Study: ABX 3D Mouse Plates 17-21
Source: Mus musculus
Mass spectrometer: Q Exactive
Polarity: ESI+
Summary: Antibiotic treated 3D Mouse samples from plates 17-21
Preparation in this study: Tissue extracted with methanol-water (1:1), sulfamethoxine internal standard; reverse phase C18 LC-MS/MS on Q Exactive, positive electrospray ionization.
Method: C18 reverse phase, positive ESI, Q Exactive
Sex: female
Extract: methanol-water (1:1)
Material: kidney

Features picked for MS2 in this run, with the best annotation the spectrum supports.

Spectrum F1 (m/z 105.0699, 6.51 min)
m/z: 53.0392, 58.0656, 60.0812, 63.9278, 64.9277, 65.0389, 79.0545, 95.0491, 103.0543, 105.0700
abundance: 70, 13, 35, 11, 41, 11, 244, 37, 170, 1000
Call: The ion is C8H9+. Estimated probability 1.00.
Peak assignments: m/z 53.0392 C4H5+ (loss of C4H4); m/z 65.0389 C5H5+ (loss of C3H4); m/z 79.0545 C6H7+ (loss of C2H2); m/z 105.0700 C8H9+ precursor

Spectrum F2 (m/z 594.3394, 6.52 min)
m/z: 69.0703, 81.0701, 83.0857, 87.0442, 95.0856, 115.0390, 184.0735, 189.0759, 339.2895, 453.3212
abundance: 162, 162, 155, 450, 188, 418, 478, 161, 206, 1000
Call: The ion is C28H53NO10P+. Class: Glycerophospholipids. Estimated probability 0.96.
Peak assignments: m/z 69.0703 C5H9+; m/z 81.0701 C6H9+; m/z 83.0857 C6H11+; m/z 87.0442 C4H7O2+; m/z 95.0856 C7H11+; m/z 115.0390 C5H7O3+; m/z 184.0735 C5H15NO4P+; m/z 189.0759 C8H13O5+; m/z 339.2895 C21H39O3+; m/z 453.3212 C26H45O6+

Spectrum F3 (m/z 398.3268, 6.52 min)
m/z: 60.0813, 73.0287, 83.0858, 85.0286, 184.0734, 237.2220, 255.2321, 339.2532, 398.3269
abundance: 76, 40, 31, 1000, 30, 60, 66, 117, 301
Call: acylcarnitine; CAR 16:1; C23H43NO4; [M+H]+. Double-bond position and branching are not determined.
Peak assignments: m/z 60.0813 C3H10N+; m/z 85.0286 C4H5O2+; m/z 237.2220 C16H29O+; m/z 255.2321 C16H31O2+; m/z 339.2532 C20H35O4+ (loss of C3H9N); m/z 398.3269 C23H44NO4+ precursor

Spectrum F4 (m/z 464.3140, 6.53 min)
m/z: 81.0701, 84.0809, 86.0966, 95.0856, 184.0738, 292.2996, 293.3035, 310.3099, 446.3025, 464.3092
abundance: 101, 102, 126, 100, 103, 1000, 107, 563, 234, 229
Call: Ion C23H47NO6P+, likely [M+H]+ of C23H46NO6P; structure open. Class: Glycerophospholipids. Estimated probability 0.97.
Ranked candidates for C23H46NO6P [M+H]+: CCCCCC=CCC=CCCCCCCCCNCCOP(=O)(O)OCC(O)CO (in silico) 0.13; not listed 0.87
Peak assignments: m/z 81.0701 C6H9+; m/z 84.0809 C5H10N+; m/z 86.0966 C5H12N+; m/z 95.0856 C7H11+; m/z 184.0738 C5H15NO4P+; m/z 292.2996 C20H38N+; m/z 310.3099 C20H40NO+; m/z 446.3025 C23H45NO5P+ (loss of H2O); m/z 464.3092 C23H47NO6P+ precursor

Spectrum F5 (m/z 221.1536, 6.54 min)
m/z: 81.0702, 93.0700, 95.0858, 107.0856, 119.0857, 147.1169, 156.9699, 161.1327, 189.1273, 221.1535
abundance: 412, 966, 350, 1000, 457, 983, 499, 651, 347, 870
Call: The ion is C14H21O2+. Estimated probability 1.00.
Peak assignments: m/z 81.0702 C6H9+; m/z 93.0700 C7H9+; m/z 95.0858 C7H11+; m/z 107.0856 C8H11+; m/z 119.0857 C9H11+; m/z 147.1169 C11H15+ (loss of C3H6O2); m/z 161.1327 C12H17+ (loss of C2H4O2); m/z 189.1273 C13H17O+ (loss of CH4O); m/z 221.1535 C14H21O2+ precursor

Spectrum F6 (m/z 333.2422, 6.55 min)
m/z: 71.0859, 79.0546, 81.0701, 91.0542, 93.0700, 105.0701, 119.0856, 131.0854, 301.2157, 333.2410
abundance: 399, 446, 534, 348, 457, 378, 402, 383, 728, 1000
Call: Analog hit: Prostaglandin A1 | CCCCCC(O)C=CC1C=CC(=O)C1CCCCCCC(=O)O | [M+H-H2O]+ | delta +14.0157 | +CH2. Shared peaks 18, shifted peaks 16. Ion formula C21H33O3+. The link is tentative.
Peak assignments: m/z 71.0859 C5H11+; m/z 79.0546 C6H7+; m/z 81.0701 C6H9+; m/z 91.0542 C7H7+; m/z 93.0700 C7H9+; m/z 105.0701 C8H9+; m/z 119.0856 C9H11+; m/z 131.0854 C10H11+; m/z 301.2157 C20H29O2+ (loss of CH4O); m/z 333.2410 C21H33O3+ precursor

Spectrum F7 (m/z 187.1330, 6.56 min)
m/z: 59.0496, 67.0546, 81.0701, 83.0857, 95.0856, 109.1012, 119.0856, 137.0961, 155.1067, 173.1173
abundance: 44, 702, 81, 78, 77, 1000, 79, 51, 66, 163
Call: Ion C10H19O3+, likely [M+H]+ of C10H18O3; structure open. Estimated probability 0.99.
Ranked candidates for C10H18O3 [M+H]+: Methyl 9-oxononanoate, COC(=O)CCCCCCCC=O 0.19; not listed 0.81
Peak assignments: m/z 59.0496 C3H7O+; m/z 67.0546 C5H7+; m/z 81.0701 C6H9+; m/z 83.0857 C6H11+; m/z 95.0856 C7H11+ (loss of C3H8O3); m/z 109.1012 C8H13+ (loss of C2H6O3); m/z 119.0856 C9H11+ (loss of CH8O3); m/z 137.0961 C9H13O+ (loss of CH6O2); m/z 155.1067 C9H15O2+ (loss of CH4O); m/z 173.1173 C9H17O3+ (loss of CH2)

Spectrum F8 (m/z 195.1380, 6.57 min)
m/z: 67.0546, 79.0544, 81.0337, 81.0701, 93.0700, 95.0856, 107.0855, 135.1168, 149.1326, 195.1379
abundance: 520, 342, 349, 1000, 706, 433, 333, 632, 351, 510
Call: The ion is C12H19O2+. Estimated probability 1.00.
Peak assignments: m/z 67.0546 C5H7+; m/z 79.0544 C6H7+; m/z 81.0337 C5H5O+; m/z 81.0701 C6H9+; m/z 93.0700 C7H9+; m/z 95.0856 C7H11+; m/z 107.0855 C8H11+ (loss of C4H8O2); m/z 135.1168 C10H15+ (loss of C2H4O2); m/z 149.1326 C11H17+ (loss of CH2O2); m/z 195.1379 C12H19O2+ precursor

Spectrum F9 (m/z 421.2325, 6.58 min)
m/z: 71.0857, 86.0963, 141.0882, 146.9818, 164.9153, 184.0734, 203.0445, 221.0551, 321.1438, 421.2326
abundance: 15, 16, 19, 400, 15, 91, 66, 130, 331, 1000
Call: Ion C18H39NaO7P+, likely [M+Na]+ of C18H39O7P; structure open. Class: Organic phosphoric acids and derivatives. Estimated probability 0.99.
Ranked candidates for C18H39O7P [M+Na]+: Tri(butoxyethyl)phosphate, CCCCOCCOP(=O)(OCCOCCCC)OCCOCCCC 0.17; not listed 0.83
Peak assignments: m/z 141.0882 C6H14NaO2+; m/z 146.9818 C2H5NaO4P+; m/z 184.0734 C9H12O4+•; m/z 203.0445 C6H13NaO4P+; m/z 221.0551 C6H15NaO5P+; m/z 321.1438 C12H27NaO6P+; m/z 421.2326 C18H39NaO7P+ precursor

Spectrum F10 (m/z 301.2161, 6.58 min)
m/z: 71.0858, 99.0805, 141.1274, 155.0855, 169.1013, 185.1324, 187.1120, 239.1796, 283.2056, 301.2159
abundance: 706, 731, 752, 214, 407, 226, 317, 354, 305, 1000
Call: The ion is C20H29O2+. Estimated probability 0.99.
Peak assignments: m/z 71.0858 C5H11+; m/z 99.0805 C6H11O+; m/z 141.1274 C9H17O+; m/z 155.0855 C12H11+; m/z 169.1013 C13H13+; m/z 185.1324 C14H17+; m/z 187.1120 C13H15O+; m/z 239.1796 C18H23+ (loss of C2H6O2); m/z 283.2056 C20H27O+ (loss of H2O); m/z 301.2159 C20H29O2+ precursor

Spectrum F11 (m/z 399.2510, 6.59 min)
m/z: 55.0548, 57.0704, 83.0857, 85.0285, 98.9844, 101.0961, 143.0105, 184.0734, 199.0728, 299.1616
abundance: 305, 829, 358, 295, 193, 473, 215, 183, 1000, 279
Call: [M+H]+ of C18H39O7P: Tri(butoxyethyl)phosphate, CCCCOCCOP(=O)(OCCOCCCC)OCCOCCCC. Class: Organic phosphoric acids and derivatives. Estimated probability 0.96.
Ranked candidates for C18H39O7P [M+H]+: Tri(butoxyethyl)phosphate, CCCCOCCOP(=O)(OCCOCCCC)OCCOCCCC 0.96; not listed 0.04
Peak assignments: m/z 55.0548 C4H7+; m/z 57.0704 C4H9+ from *CCCC; m/z 83.0857 C6H11+; m/z 85.0285 C4H5O2+; m/z 98.9844 H4O4P+; m/z 101.0961 C6H13O+ from *CCOCCCC; m/z 143.0105 C2H8O5P+; m/z 184.0734 C9H12O4+•; m/z 199.0728 C6H16O5P+; m/z 299.1616 C12H28O6P+ from *OP(=O)(OCCOCCCC)OCCOCCCC

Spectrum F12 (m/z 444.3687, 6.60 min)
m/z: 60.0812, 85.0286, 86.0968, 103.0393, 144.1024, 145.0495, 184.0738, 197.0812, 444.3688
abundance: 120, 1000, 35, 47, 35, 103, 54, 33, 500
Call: CAR 18:0;O, C25H49NO5, [M+H]+; acylcarnitine by its class-specific fragments.
Peak assignments: m/z 60.0812 C3H10N+; m/z 85.0286 C4H5O2+; m/z 103.0393 C4H7O3+; m/z 145.0495 C6H9O4+; m/z 444.3688 C25H50NO5+ precursor

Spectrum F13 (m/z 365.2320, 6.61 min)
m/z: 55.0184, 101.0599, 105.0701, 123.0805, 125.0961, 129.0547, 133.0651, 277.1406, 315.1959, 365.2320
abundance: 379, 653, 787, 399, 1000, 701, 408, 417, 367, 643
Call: The ion is C21H33O5+. Estimated probability 0.99.
Peak assignments: m/z 55.0184 C3H3O+; m/z 101.0599 C5H9O2+; m/z 105.0701 C8H9+; m/z 123.0805 C8H11O+; m/z 125.0961 C8H13O+; m/z 129.0547 C6H9O3+; m/z 133.0651 C9H9O+; m/z 315.1959 C20H27O3+ (loss of CH6O2); m/z 365.2320 C21H33O5+ precursor

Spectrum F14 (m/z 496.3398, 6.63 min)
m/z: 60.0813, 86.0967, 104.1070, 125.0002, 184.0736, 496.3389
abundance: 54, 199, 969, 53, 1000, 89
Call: Fragments are those of a lysophosphatidylcholine. Mass fits LPC 16:0, C24H50NO7P, as [M+H]+.
Peak assignments: m/z 60.0813 C3H10N+; m/z 86.0967 C5H12N+; m/z 104.1070 C5H14NO+; m/z 125.0002 C2H6O4P+; m/z 184.0736 C5H15NO4P+; m/z 496.3389 C24H51NO7P+ precursor

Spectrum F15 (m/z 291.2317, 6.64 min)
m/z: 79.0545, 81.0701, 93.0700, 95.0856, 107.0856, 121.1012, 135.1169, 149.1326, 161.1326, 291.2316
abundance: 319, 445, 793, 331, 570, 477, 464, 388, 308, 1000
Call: The ion is C19H31O2+. Class: Fatty Acyls. Estimated probability 1.00.
Peak assignments: m/z 79.0545 C6H7+; m/z 81.0701 C6H9+; m/z 93.0700 C7H9+; m/z 95.0856 C7H11+; m/z 107.0856 C8H11+; m/z 121.1012 C9H13+; m/z 135.1169 C10H15+; m/z 149.1326 C11H17+; m/z 161.1326 C12H17+; m/z 291.2316 C19H31O2+ precursor

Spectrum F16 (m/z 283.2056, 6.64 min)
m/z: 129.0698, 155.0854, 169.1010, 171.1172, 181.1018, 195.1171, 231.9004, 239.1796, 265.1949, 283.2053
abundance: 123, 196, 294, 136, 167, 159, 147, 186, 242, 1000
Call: The ion is C20H27O+. Estimated probability 1.00.
Peak assignments: m/z 129.0698 C10H9+; m/z 155.0854 C12H11+; m/z 169.1010 C13H13+; m/z 171.1172 C13H15+; m/z 181.1018 C14H13+; m/z 195.1171 C15H15+ (loss of C5H12O); m/z 239.1796 C18H23+ (loss of C2H4O); m/z 265.1949 C20H25+ (loss of H2O); m/z 283.2053 C20H27O+ precursor

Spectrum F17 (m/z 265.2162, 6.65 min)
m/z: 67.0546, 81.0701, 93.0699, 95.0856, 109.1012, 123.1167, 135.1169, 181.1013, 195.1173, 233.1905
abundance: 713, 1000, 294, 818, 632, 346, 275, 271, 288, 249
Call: The ion is C17H29O2+. Estimated probability 1.00.
Peak assignments: m/z 67.0546 C5H7+; m/z 81.0701 C6H9+; m/z 93.0699 C7H9+; m/z 95.0856 C7H11+; m/z 109.1012 C8H13+; m/z 123.1167 C9H15+; m/z 135.1169 C10H15+; m/z 233.1905 C16H25O+ (loss of CH4O)

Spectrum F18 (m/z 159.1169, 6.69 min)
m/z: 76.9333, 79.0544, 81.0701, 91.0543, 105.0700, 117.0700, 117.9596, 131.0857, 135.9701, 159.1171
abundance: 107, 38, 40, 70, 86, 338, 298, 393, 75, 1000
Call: The ion is C12H15+. Estimated probability 0.96.
Peak assignments: m/z 79.0544 C6H7+ (loss of C6H8); m/z 81.0701 C6H9+ (loss of C6H6); m/z 91.0543 C7H7+ (loss of C5H8); m/z 105.0700 C8H9+ (loss of C4H6); m/z 117.0700 C9H9+ (loss of C3H6); m/z 131.0857 C10H11+ (loss of C2H4); m/z 159.1171 C12H15+ precursor

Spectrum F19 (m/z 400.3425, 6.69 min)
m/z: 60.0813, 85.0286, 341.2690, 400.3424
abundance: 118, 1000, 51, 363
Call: The ion is C23H46NO4+. Class: Fatty Acyls. Estimated probability 1.00.
Peak assignments: m/z 60.0813 C3H10N+; m/z 85.0286 C4H5O2+; m/z 341.2690 C20H37O4+ (loss of C3H9N); m/z 400.3424 C23H46NO4+ precursor

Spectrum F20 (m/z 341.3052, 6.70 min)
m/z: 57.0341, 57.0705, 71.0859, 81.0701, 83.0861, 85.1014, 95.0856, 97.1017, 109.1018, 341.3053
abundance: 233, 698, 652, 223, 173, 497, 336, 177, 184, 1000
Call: The ion is C21H41O3+. Class: Glycerolipids. Estimated probability 1.00.
Peak assignments: m/z 57.0341 C3H5O+; m/z 57.0705 C4H9+; m/z 71.0859 C5H11+; m/z 81.0701 C6H9+; m/z 83.0861 C6H11+; m/z 85.1014 C6H13+; m/z 95.0856 C7H11+; m/z 97.1017 C7H13+; m/z 109.1018 C8H13+; m/z 341.3053 C21H41O3+ precursor

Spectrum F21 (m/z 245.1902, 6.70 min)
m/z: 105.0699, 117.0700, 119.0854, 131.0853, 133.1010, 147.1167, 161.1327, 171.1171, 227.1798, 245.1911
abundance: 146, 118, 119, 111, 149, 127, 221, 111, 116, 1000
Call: The ion is C17H25O+. Estimated probability 1.00.
Peak assignments: m/z 105.0699 C8H9+; m/z 117.0700 C9H9+; m/z 119.0854 C9H11+; m/z 131.0853 C10H11+; m/z 133.1010 C10H13+; m/z 147.1167 C11H15+ (loss of C6H10O); m/z 161.1327 C12H17+ (loss of C5H8O); m/z 171.1171 C13H15+ (loss of C4H10O); m/z 227.1798 C17H23+ (loss of H2O); m/z 245.1911 C17H25O+ precursor

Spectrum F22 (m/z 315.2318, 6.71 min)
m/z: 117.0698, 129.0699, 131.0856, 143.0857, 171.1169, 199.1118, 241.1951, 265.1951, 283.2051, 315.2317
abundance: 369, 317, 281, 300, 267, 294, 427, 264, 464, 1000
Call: The ion is C21H31O2+. Estimated probability 1.00.
Peak assignments: m/z 117.0698 C9H9+; m/z 129.0699 C10H9+; m/z 131.0856 C10H11+; m/z 143.0857 C11H11+; m/z 171.1169 C13H15+; m/z 199.1118 C14H15O+; m/z 241.1951 C18H25+ (loss of C3H6O2); m/z 265.1951 C20H25+ (loss of CH6O2); m/z 283.2051 C20H27O+ (loss of CH4O); m/z 315.2317 C21H31O2+ precursor

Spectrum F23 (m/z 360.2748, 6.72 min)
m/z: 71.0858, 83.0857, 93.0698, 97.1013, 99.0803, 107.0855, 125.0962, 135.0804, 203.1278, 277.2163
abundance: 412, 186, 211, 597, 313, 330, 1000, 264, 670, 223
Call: Best ion formula, uncertain: C19H38NO5+. Estimated probability 0.89.
Peak assignments: m/z 71.0858 C5H11+; m/z 83.0857 C6H11+; m/z 93.0698 C7H9+; m/z 97.1013 C7H13+; m/z 99.0803 C6H11O+; m/z 107.0855 C8H11+; m/z 125.0962 C8H13O+; m/z 135.0804 C9H11O+; m/z 203.1278 C10H19O4+; m/z 277.2163 C18H29O2+ (loss of CH9NO3)

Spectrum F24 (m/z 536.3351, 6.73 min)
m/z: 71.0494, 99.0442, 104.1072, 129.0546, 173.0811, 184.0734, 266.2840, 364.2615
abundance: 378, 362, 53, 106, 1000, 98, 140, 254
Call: The ion is C26H51NO8P+. Class: Glycerophospholipids. Estimated probability 0.98.
Peak assignments: m/z 71.0494 C4H7O+; m/z 99.0442 C5H7O2+; m/z 104.1072 C5H14NO+; m/z 129.0546 C6H9O3+; m/z 173.0811 C8H13O4+; m/z 184.0734 C5H15NO4P+; m/z 266.2840 C18H36N+; m/z 364.2615 C18H39NO4P+

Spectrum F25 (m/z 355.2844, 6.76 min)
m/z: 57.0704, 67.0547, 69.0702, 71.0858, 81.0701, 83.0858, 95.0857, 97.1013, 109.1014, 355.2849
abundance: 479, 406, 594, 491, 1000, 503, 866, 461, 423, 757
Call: Ion C21H39O4+, likely [M+H]+ of C21H38O4; structure open. Class: Fatty Acyls. Estimated probability 0.94.
Peak assignments: m/z 57.0704 C4H9+; m/z 67.0547 C5H7+; m/z 69.0702 C5H9+; m/z 71.0858 C5H11+; m/z 81.0701 C6H9+; m/z 83.0858 C6H11+; m/z 95.0857 C7H11+; m/z 97.1013 C7H13+; m/z 109.1014 C8H13+; m/z 355.2849 C21H39O4+ precursor

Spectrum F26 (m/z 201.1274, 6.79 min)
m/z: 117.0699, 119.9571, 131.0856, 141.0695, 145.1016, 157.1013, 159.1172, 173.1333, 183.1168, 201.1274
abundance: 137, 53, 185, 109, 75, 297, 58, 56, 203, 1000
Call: The ion is C14H17O+. Estimated probability 1.00.
Peak assignments: m/z 117.0699 C9H9+ (loss of C5H8O); m/z 131.0856 C10H11+ (loss of C4H6O); m/z 141.0695 C11H9+ (loss of C3H8O); m/z 145.1016 C11H13+ (loss of C3H4O); m/z 157.1013 C12H13+ (loss of C2H4O); m/z 159.1172 C12H15+ (loss of C2H2O); m/z 173.1333 C13H17+ (loss of CO); m/z 183.1168 C14H15+ (loss of H2O); m/z 201.1274 C14H17O+ precursor

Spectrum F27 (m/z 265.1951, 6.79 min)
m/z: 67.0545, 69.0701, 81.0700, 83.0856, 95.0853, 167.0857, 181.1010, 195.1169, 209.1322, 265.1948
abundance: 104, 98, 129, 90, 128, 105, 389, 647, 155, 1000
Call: The ion is C20H25+. Estimated probability 1.00.
Peak assignments: m/z 67.0545 C5H7+; m/z 69.0701 C5H9+; m/z 81.0700 C6H9+; m/z 83.0856 C6H11+; m/z 95.0853 C7H11+; m/z 167.0857 C13H11+ (loss of C7H14); m/z 181.1010 C14H13+ (loss of C6H12); m/z 195.1169 C15H15+ (loss of C5H10); m/z 209.1322 C16H17+ (loss of C4H8); m/z 265.1948 C20H25+ precursor

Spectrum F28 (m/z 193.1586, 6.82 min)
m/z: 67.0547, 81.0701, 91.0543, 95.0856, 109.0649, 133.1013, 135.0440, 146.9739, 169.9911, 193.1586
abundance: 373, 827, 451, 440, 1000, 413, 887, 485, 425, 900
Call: The ion is C13H21O+. Estimated probability 0.99.
Peak assignments: m/z 67.0547 C5H7+; m/z 81.0701 C6H9+; m/z 91.0543 C7H7+; m/z 95.0856 C7H11+ (loss of C6H10O); m/z 109.0649 C7H9O+ (loss of C6H12); m/z 133.1013 C10H13+ (loss of C3H8O); m/z 193.1586 C13H21O+ precursor

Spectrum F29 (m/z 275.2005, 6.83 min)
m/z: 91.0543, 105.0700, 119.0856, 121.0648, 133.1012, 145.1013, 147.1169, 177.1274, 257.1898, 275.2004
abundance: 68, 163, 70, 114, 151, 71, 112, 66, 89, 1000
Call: The ion is C18H27O2+. Class: Fatty Acyls. Estimated probability 1.00.
Peak assignments: m/z 91.0543 C7H7+; m/z 105.0700 C8H9+; m/z 119.0856 C9H11+; m/z 121.0648 C8H9O+; m/z 133.1012 C10H13+; m/z 145.1013 C11H13+; m/z 147.1169 C11H15+; m/z 177.1274 C12H17O+ (loss of C6H10O); m/z 257.1898 C18H25O+ (loss of H2O); m/z 275.2004 C18H27O2+ precursor

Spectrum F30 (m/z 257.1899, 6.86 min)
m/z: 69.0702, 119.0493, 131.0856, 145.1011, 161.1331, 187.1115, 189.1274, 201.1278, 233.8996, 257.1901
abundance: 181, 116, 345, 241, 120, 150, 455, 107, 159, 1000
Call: The ion is C18H25O+. Estimated probability 0.99.
Peak assignments: m/z 69.0702 C5H9+; m/z 119.0493 C8H7O+; m/z 131.0856 C10H11+; m/z 145.1011 C11H13+; m/z 161.1331 C12H17+ (loss of C6H8O); m/z 187.1115 C13H15O+ (loss of C5H10); m/z 189.1274 C13H17O+ (loss of C5H8); m/z 201.1278 C14H17O+ (loss of C4H8); m/z 257.1901 C18H25O+ precursor

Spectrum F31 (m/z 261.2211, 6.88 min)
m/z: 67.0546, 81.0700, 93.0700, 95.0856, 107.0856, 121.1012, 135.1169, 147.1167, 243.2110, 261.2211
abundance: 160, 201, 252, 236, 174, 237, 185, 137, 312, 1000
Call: The ion is C18H29O+. Class: Fatty Acyls. Estimated probability 1.00.
Peak assignments: m/z 67.0546 C5H7+; m/z 81.0700 C6H9+; m/z 93.0700 C7H9+; m/z 95.0856 C7H11+; m/z 107.0856 C8H11+; m/z 121.1012 C9H13+; m/z 135.1169 C10H15+; m/z 147.1167 C11H15+; m/z 243.2110 C18H27+ (loss of H2O); m/z 261.2211 C18H29O+ precursor

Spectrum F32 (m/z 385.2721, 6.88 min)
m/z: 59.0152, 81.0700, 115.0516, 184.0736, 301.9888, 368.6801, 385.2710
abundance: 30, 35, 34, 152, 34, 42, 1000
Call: Unknown.

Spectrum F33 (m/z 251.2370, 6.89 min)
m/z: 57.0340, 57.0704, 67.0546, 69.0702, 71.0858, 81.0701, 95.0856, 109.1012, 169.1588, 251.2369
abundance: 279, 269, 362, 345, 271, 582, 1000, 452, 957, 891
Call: The ion is C17H31O+. Class: Organooxygen compounds. Estimated probability 1.00.
Peak assignments: m/z 57.0340 C3H5O+; m/z 57.0704 C4H9+; m/z 67.0546 C5H7+; m/z 69.0702 C5H9+; m/z 71.0858 C5H11+; m/z 81.0701 C6H9+; m/z 95.0856 C7H11+; m/z 109.1012 C8H13+; m/z 169.1588 C11H21O+ (loss of C6H10); m/z 251.2369 C17H31O+ precursor

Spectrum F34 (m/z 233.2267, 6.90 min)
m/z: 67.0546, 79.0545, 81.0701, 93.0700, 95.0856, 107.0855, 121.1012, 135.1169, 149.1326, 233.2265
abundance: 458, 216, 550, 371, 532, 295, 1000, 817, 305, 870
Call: The ion is C17H29+. Estimated probability 1.00.
Peak assignments: m/z 67.0546 C5H7+; m/z 79.0545 C6H7+; m/z 81.0701 C6H9+; m/z 93.0700 C7H9+; m/z 95.0856 C7H11+; m/z 107.0855 C8H11+; m/z 121.1012 C9H13+; m/z 135.1169 C10H15+ (loss of C7H14); m/z 149.1326 C11H17+ (loss of C6H12); m/z 233.2265 C17H29+ precursor

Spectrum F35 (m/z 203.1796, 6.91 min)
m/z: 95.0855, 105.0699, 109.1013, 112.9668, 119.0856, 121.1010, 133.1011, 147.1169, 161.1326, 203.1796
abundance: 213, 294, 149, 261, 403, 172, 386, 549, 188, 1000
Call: The ion is C15H23+. Estimated probability 1.00.
Peak assignments: m/z 95.0855 C7H11+; m/z 105.0699 C8H9+ (loss of C7H14); m/z 109.1013 C8H13+ (loss of C7H10); m/z 119.0856 C9H11+ (loss of C6H12); m/z 121.1010 C9H13+ (loss of C6H10); m/z 133.1011 C10H13+ (loss of C5H10); m/z 147.1169 C11H15+ (loss of C4H8); m/z 161.1326 C12H17+ (loss of C3H6); m/z 203.1796 C15H23+ precursor

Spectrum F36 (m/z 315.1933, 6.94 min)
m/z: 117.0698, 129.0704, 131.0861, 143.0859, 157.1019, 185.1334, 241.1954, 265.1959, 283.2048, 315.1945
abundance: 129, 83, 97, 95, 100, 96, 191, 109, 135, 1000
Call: The ion is C18H28NaO3+. This ion alone may not settle the call. Estimated probability 0.95.
Peak assignments: m/z 117.0698 C9H9+; m/z 129.0704 C10H9+; m/z 131.0861 C10H11+; m/z 143.0859 C11H11+; m/z 157.1019 C12H13+; m/z 185.1334 C14H17+; m/z 241.1954 C18H25+ (loss of H3NaO3); m/z 315.1945 C18H28NaO3+ precursor

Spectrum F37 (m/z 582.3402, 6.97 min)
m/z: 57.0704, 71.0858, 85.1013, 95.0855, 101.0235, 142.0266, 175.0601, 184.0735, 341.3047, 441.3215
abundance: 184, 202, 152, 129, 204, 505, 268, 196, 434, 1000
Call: The ion is C27H53NO10P+. Class: Glycerophospholipids. Estimated probability 0.99.
Peak assignments: m/z 57.0704 C4H9+; m/z 71.0858 C5H11+; m/z 85.1013 C6H13+; m/z 95.0855 C7H11+; m/z 101.0235 C4H5O3+; m/z 142.0266 C2H9NO4P+; m/z 175.0601 C7H11O5+; m/z 184.0735 C5H15NO4P+; m/z 341.3047 C21H41O3+; m/z 441.3215 C25H45O6+

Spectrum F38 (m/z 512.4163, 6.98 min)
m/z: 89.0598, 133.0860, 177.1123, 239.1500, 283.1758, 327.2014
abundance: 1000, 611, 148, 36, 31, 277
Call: Ion C26H58NO8+, likely [M+NH4]+ of C26H54O8; structure open. Class: Organooxygen compounds. Estimated probability 0.96.
Ranked candidates for C26H54O8 [M+NH4]+: Dodecylheptaglycol, CCCCCCCCCCCCOCCOCCOCCOCCOCCOCCOCCO 0.30; CCCCCCCCCCC(C)OCCOCCOCCOCCOCCOCCOCCO (in silico) 0.05; not listed 0.65
Peak assignments: m/z 89.0598 C4H9O2+; m/z 133.0860 C6H13O3+; m/z 177.1123 C8H17O4+; m/z 327.2014 C14H31O8+
